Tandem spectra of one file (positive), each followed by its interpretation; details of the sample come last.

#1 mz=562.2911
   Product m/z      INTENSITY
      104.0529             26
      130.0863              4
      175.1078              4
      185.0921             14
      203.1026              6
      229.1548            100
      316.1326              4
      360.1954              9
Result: Ion C24H44N5O8S+, likely [M+H]+ of C24H43N5O8S; structure open. Confidence 0.92. RT 2.3 min.
Ranked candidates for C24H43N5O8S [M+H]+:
  CSCCC(NC(=O)C(NC(=O)C(N)C(C)O)C(C)O)C(=O)N1CCCC1C(=O)NC(CC(C)C)C(=O)O (in silico) 0.07
  CCC(C)C(NC(=O)C1CCCN1C(=O)C(CCSC)NC(=O)C(NC(=O)C(N)C(C)O)C(C)O)C(=O)O (in silico) 0.05
  not listed 0.88
Peak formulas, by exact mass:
  104.0529 C4H10NS+
  130.0863 C6H12NO2+
  175.1078 C7H15N2O3+
  185.0921 C8H13N2O3+
  203.1026 C8H15N2O4+
  229.1548 C11H21N2O3+
  316.1326 C13H22N3O4S+
  360.1954 C16H30N3O4S+

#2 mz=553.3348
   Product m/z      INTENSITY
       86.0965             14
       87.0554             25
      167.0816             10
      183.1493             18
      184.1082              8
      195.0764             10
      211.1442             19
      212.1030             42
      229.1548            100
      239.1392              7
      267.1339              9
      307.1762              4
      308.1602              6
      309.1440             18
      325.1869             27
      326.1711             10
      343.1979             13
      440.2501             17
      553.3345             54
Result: Ion C26H45N6O7+, likely [M+H]+ of C26H44N6O7; structure open. Confidence 0.98. RT 2.3 min.
Peak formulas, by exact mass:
  86.0965 C5H12N+
  87.0554 C3H7N2O+
  167.0816 C8H11N2O2+
  183.1493 C10H19N2O+
  184.1082 C8H14N3O2+
  195.0764 C9H11N2O3+
  211.1442 C11H19N2O2+
  212.1030 C9H14N3O3+
  229.1548 C11H21N2O3+
  239.1392 C12H19N2O3+
  267.1339 C13H19N2O4+
  308.1602 C15H22N3O4+
  309.1440 C15H21N2O5+
  325.1869 C15H25N4O4+
  326.1711 C15H24N3O5+
  343.1979 C15H27N4O5+
  440.2501 C20H34N5O6+ (loss of C6H11NO)
  553.3345 precursor

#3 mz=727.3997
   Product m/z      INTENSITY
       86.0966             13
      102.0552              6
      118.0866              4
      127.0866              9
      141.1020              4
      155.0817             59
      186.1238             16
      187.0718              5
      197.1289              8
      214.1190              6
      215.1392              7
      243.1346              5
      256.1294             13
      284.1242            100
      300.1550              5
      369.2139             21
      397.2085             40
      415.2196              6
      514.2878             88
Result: Ion C32H55N8O11+, likely [M+H]+ of C32H54N8O11; structure open. Class: Carboxylic acids and derivatives. Confidence 0.95. RT 2.3 min.
Ranked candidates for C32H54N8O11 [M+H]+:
  CCC(C)C(NC(=O)C(CCC(=O)O)NC(=O)CNC(=O)C1CCCN1C(=O)C(NC(=O)C(N)CC(N)=O)C(C)C)C(=O)NC(C(=O)O)C(C)C (in silico) 0.08
  CC(C)CC(NC(=O)C(CCC(=O)O)NC(=O)CNC(=O)C1CCCN1C(=O)C(NC(=O)C(N)CC(N)=O)C(C)C)C(=O)NC(C(=O)O)C(C)C (in silico) 0.03
  not listed 0.89
Peak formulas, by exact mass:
  86.0966 C5H12N+
  102.0552 C4H8NO2+
  118.0866 C5H12NO2+
  127.0866 C6H11N2O+
  141.1020 C7H13N2O+
  155.0817 C7H11N2O2+
  186.1238 C8H16N3O2+
  187.0718 C7H11N2O4+
  197.1289 C10H17N2O2+
  214.1190 C9H16N3O3+
  215.1392 C10H19N2O3+
  256.1294 C11H18N3O4+
  284.1242 C12H18N3O5+
  300.1550 C13H22N3O5+
  514.2878 C23H40N5O8+

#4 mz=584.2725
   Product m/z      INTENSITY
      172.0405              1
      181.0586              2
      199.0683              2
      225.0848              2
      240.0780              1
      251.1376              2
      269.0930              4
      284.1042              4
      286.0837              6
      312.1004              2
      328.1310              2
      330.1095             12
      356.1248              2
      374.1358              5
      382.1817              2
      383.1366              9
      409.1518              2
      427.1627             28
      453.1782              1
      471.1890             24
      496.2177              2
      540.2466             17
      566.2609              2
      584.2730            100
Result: Ion C24H43N5NaO8S+, likely [M+Na]+ of C24H43N5O8S; structure open. Confidence 0.99. RT 2.3 min.
Peak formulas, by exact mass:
  172.0405 C5H11NNaO2S+
  181.0586 C6H10N2NaO3+
  225.0848 C8H14N2NaO4+
  251.1376 C11H20N2NaO3+
  328.1310 C12H23N3NaO4S+
  330.1095 C11H21N3NaO5S+
  383.1366 C14H24N4NaO5S+
  409.1518 C16H26N4NaO5S+ (loss of C8H17NO3)
  427.1627 C16H28N4NaO6S+ (loss of C8H15NO2)
  453.1782 C18H30N4NaO6S+ (loss of C6H13NO2)
  471.1890 C18H32N4NaO7S+ (loss of C6H11NO)
  540.2466 C22H39N5NaO7S+ (loss of C2H4O)
  566.2609 C24H41N5NaO7S+ (loss of H2O)
  584.2730 precursor

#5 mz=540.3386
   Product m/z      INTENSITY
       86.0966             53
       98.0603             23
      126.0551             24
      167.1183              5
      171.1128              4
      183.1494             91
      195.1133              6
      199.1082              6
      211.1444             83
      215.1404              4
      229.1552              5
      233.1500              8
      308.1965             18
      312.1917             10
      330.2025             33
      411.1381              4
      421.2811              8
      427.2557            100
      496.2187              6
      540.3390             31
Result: Ion C26H46N5O7+, likely [M+H]+ of C26H45N5O7; structure open. Class: Polypeptides. Confidence 1.00. RT 2.3 min.
Ranked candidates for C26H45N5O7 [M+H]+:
  CCC(C)C(N)C(=O)N1CCCC1C(=O)N1CCCC1C(=O)NC(CC(C)C)C(=O)NC(C(=O)O)C(C)O 0.46
  CCC(C)C(N)C(=O)N1CCCC1C(=O)N1CCCC1C(=O)NC(C(=O)NC(C(=O)O)C(C)O)C(C)CC (in silico) 0.04
  CC(C)CC(N)C(=O)N1CCCC1C(=O)N1CCCC1C(=O)NC(CC(C)C)C(=O)NC(C(=O)O)C(C)O (in silico) 0.03
  not listed 0.47
Peak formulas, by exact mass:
  86.0966 C5H12N+
  98.0603 C5H8NO+
  126.0551 C6H8NO2+
  167.1183 C9H15N2O+
  171.1128 C8H15N2O2+
  183.1494 C10H19N2O+
  195.1133 C10H15N2O2+
  199.1082 C9H15N2O3+
  211.1444 C11H19N2O2+
  229.1552 C11H21N2O3+
  233.1500 C10H21N2O4+
  308.1965 C16H26N3O3+
  312.1917 C15H26N3O4+
  330.2025 C15H28N3O5+
  421.2811 C22H37N4O4+ (loss of C4H9NO3)
  427.2557 C20H35N4O6+ (loss of C6H11NO)
  540.3390 precursor

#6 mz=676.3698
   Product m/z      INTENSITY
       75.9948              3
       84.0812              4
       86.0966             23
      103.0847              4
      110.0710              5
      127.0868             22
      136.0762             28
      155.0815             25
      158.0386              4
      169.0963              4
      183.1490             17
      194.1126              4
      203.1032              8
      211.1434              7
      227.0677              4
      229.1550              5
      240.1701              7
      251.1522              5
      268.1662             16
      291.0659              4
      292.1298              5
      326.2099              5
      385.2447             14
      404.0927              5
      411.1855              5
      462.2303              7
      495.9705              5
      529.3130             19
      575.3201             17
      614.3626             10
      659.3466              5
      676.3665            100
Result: Ion C32H50N7O9+, likely [M+H]+ of C32H49N7O9; structure open. Class: Carboxylic acids and derivatives. Confidence 0.94. RT 2.4 min.
Ranked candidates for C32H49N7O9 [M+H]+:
  CC(C)CC(NC(=O)C1CCCN1C(=O)CNC(=O)C(CCC(N)=O)NC(=O)C(N)Cc1ccc(O)cc1)C(=O)NC(C(=O)O)C(C)C (in silico) 0.11
  not listed 0.89
Peak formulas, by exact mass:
  84.0812 C5H10N+
  86.0966 C5H12N+
  110.0710 C5H8N3+
  127.0868 C6H11N2O+
  136.0762 C8H10NO+
  155.0815 C7H11N2O2+
  183.1490 C10H19N2O+
  211.1434 C11H19N2O2+
  227.0677 C10H7N6O+
  229.1550 C11H21N2O3+
  240.1701 C12H22N3O2+
  251.1522 C14H21NO3+•
  268.1662 C13H22N3O3+
  326.2099 C17H24N7+
  411.1855 C16H25N7O6+•
  462.2303 C17H32N7O8+
  575.3201 C28H43N6O7+ (loss of C4H7NO2)
  676.3665 precursor

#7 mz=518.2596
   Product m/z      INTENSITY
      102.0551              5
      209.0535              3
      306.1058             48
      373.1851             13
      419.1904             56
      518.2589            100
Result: Ion C23H37N5NaO7+, likely [M+Na]+ of C23H37N5O7; structure open. Class: Polypeptides. Confidence 0.98. RT 2.4 min.
Ranked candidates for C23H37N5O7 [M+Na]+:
  CCC(C)C(NC(=O)C1CCCN1C(=O)CNC(=O)C1CCC(=O)N1)C(=O)NC(C(=O)O)C(C)C (in silico) 0.15
  CC(C)CC(NC(=O)C1CCCN1C(=O)CNC(=O)C1CCC(=O)N1)C(=O)NC(C(=O)O)C(C)C (in silico) 0.07
  not listed 0.78
Peak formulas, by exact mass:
  102.0551 C4H8NO2+
  209.0535 C7H10N2NaO4+
  373.1851 C17H26N4NaO4+ (loss of C6H11NO3)
  419.1904 C18H28N4NaO6+ (loss of C5H9NO)
  518.2589 precursor

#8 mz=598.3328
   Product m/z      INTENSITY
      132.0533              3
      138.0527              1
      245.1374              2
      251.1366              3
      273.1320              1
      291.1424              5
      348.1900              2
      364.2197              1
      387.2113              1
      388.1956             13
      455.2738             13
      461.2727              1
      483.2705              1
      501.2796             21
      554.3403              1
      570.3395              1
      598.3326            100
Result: Ion C28H45N7NaO6+, likely [M+Na]+ of C28H45N7O6; structure open. Class: Polypeptides. Confidence 1.00. RT 2.4 min.
Ranked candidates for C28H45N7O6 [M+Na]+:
  CC(C)CC(NC(=O)C1CCCN1C(=O)C(CC(C)C)NC(=O)C(N)Cc1cnc[nH]1)C(=O)N1CCCC1C(=O)O 0.30
  CCC(C)C(NC(=O)C1CCCN1C(=O)C(NC(=O)C(N)Cc1cnc[nH]1)C(C)CC)C(=O)N1CCCC1C(=O)O (in silico) 0.04
  not listed 0.66
Peak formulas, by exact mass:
  132.0533 C5H7N3Na+
  245.1374 C11H18N4NaO+
  251.1366 C11H20N2NaO3+
  387.2113 C17H28N6NaO3+
  455.2738 C22H36N6NaO3+ (loss of C6H9NO3)
  461.2727 C22H38N4NaO5+ (loss of C6H7N3O)
  501.2796 C23H38N6NaO5+ (loss of C5H7NO)
  570.3395 C27H45N7NaO5+ (loss of CO)
  598.3326 precursor

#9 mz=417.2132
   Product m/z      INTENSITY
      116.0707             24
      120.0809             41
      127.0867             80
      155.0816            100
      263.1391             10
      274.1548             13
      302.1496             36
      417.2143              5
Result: Ion C21H29N4O5+, likely [M+H]+ of C21H28N4O5; structure open. Class: Polypeptides. Confidence 0.99. RT 2.4 min.
Ranked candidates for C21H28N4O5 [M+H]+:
  NCC(=O)N1CCCC1C(=O)NC(Cc1ccccc1)C(=O)N1CCCC1C(=O)O (in silico) 0.21
  not listed 0.79
Peak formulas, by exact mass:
  116.0707 C5H10NO2+
  120.0809 C8H10N+
  127.0867 C6H11N2O+
  155.0816 C7H11N2O2+
  263.1391 C14H19N2O3+ (loss of C7H10N2O2)
  274.1548 C15H20N3O2+ (loss of C6H9NO3)
  302.1496 C16H20N3O3+ (loss of C5H9NO2)
  417.2143 precursor

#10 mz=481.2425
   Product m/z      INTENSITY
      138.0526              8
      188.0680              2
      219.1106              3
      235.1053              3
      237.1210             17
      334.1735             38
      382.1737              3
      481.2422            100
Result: Ion C24H34N4NaO5+, likely [M+Na]+ of C24H34N4O5; structure open. Class: Polypeptides. Confidence 0.99. RT 2.4 min.
Ranked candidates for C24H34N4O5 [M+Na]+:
  CC(C)C(N)C(=O)N1CCCC1C(=O)N1CCCC1C(=O)NC(Cc1ccccc1)C(=O)O (in silico) 0.22
  not listed 0.78
Peak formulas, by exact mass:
  138.0526 C5H9NNaO2+
  188.0680 C9H11NNaO2+
  219.1106 C10H16N2NaO2+
  235.1053 C10H16N2NaO3+
  237.1210 C10H18N2NaO3+
  334.1735 C15H25N3NaO4+ (loss of C9H9NO)
  382.1737 C19H25N3NaO4+ (loss of C5H9NO)
  481.2422 precursor

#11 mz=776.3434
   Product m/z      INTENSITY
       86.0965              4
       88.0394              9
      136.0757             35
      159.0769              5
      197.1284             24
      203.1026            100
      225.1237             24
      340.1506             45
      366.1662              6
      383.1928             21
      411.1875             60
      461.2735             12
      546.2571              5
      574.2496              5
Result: Ion C35H50N7O13+, likely [M+H]+ of C35H49N7O13; structure open. Class: Polypeptides. Confidence 0.93. RT 2.4 min.
Ranked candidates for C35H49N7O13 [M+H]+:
  CC(C)CC(NC(=O)C1CCC(=O)N1)C(=O)NC(CC(=O)O)C(=O)NC(C)C(=O)NC(Cc1ccc(O)cc1)C(=O)N1CCCC1C(=O)NC(CO)C(=O)O (in silico) 0.10
  not listed 0.90
Peak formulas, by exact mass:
  86.0965 C5H12N+
  88.0394 C3H6NO2+
  136.0757 C8H10NO+
  159.0769 C6H11N2O3+
  197.1284 C10H17N2O2+
  203.1026 C8H15N2O4+
  225.1237 C11H17N2O3+
  546.2571 C26H36N5O8+

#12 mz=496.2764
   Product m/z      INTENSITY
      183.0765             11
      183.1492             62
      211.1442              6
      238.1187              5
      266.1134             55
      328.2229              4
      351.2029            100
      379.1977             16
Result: Ion C23H38N5O7+, likely [M+H]+ of C23H37N5O7; structure open. Class: Polypeptides. Confidence 0.98. RT 2.4 min.
Ranked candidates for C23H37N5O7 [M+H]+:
  CCC(C)C(NC(=O)C1CCCN1C(=O)CNC(=O)C1CCC(=O)N1)C(=O)NC(C(=O)O)C(C)C (in silico) 0.15
  CC(C)CC(NC(=O)C1CCCN1C(=O)CNC(=O)C1CCC(=O)N1)C(=O)NC(C(=O)O)C(C)C (in silico) 0.04
  not listed 0.81
Peak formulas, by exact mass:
  183.0765 C8H11N2O3+
  183.1492 C10H19N2O+
  211.1442 C11H19N2O2+
  238.1187 C11H16N3O3+
  266.1134 C12H16N3O4+
  328.2229 C16H30N3O4+ (loss of C7H8N2O3)
  351.2029 C17H27N4O4+ (loss of C6H11NO3)
  379.1977 C18H27N4O5+ (loss of C5H11NO2)

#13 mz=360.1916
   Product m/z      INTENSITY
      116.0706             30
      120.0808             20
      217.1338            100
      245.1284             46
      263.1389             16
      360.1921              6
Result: The ion is C19H26N3O4+. Class: Polypeptides. Confidence 0.99. RT 2.4 min.
Peak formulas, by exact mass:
  116.0706 C5H10NO2+
  120.0808 C8H10N+
  217.1338 C13H17N2O+ (loss of C6H9NO3)
  245.1284 C14H17N2O2+ (loss of C5H9NO2)
  263.1389 C14H19N2O3+ (loss of C5H7NO)
  360.1921 precursor

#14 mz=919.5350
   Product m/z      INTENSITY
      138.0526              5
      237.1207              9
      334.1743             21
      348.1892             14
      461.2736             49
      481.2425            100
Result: Not annotated. RT 2.4 min.

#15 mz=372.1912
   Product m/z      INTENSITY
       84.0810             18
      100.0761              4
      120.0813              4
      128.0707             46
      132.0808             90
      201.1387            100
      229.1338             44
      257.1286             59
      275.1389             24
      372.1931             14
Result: Ion C20H26N3O4+, likely [M+H]+ of C20H25N3O4; structure open. Class: Carboxylic acids and derivatives. Confidence 0.97. RT 2.4 min.
Peak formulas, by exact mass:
  84.0810 C5H10N+
  100.0761 C5H10NO+
  120.0813 C8H10N+
  128.0707 C6H10NO2+
  132.0808 C9H10N+
  201.1387 C13H17N2+ (loss of C7H9NO4)
  229.1338 C14H17N2O+ (loss of C6H9NO3)
  257.1286 C15H17N2O2+ (loss of C5H9NO2)
  275.1389 C15H19N2O3+ (loss of C5H7NO)
  372.1931 precursor

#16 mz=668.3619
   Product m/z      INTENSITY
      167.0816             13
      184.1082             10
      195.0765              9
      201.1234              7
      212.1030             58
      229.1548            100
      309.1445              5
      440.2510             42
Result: Ion C30H50N7O10+, likely [M+H]+ of C30H49N7O10; structure open. Class: Peptidomimetics. Confidence 0.98. RT 2.4 min.
Peak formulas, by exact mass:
  167.0816 C8H11N2O2+
  184.1082 C8H14N3O2+
  195.0765 C9H11N2O3+
  201.1234 C9H17N2O3+
  212.1030 C9H14N3O3+
  229.1548 C11H21N2O3+
  309.1445 C15H21N2O5+

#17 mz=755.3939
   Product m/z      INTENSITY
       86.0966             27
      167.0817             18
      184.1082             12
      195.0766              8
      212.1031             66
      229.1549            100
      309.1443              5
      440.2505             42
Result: Ion C33H55N8O12+, likely [M+H]+ of C33H54N8O12; structure open. Confidence 0.95. RT 2.5 min.
Peak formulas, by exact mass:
  86.0966 C5H12N+
  167.0817 C8H11N2O2+
  184.1082 C8H14N3O2+
  195.0766 C9H11N2O3+
  212.1031 C9H14N3O3+
  229.1549 C11H21N2O3+
  309.1443 C15H21N2O5+

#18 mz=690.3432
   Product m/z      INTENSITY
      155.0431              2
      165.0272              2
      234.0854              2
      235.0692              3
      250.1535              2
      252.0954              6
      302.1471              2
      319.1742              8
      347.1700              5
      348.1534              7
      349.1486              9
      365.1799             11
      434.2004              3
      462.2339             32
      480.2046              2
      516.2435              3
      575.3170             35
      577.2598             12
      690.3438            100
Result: Ion C30H49N7NaO10+, likely [M+Na]+ of C30H49N7O10; structure open. Confidence 0.99. RT 2.5 min.
Peak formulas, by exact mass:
  155.0431 C4H8N2NaO3+
  165.0272 C5H6N2NaO3+
  234.0854 C9H13N3NaO3+
  235.0692 C9H12N2NaO4+
  250.1535 C11H21N3NaO2+
  252.0954 C9H15N3NaO4+
  690.3438 precursor

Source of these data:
Species: Bacillus
MS platform: Q Exactive
Study design: Bacillus strain 6639 was grown on solid medium at two temperatures, 30 C and 37 C, to compare its metabolite profiles. Uninoculated medium runs serve as controls.
Medium: M solid medium
Setting: 30 C incubation
Strain: 6639
Project: Bacillus 6639
Tags: Bacillus 6639
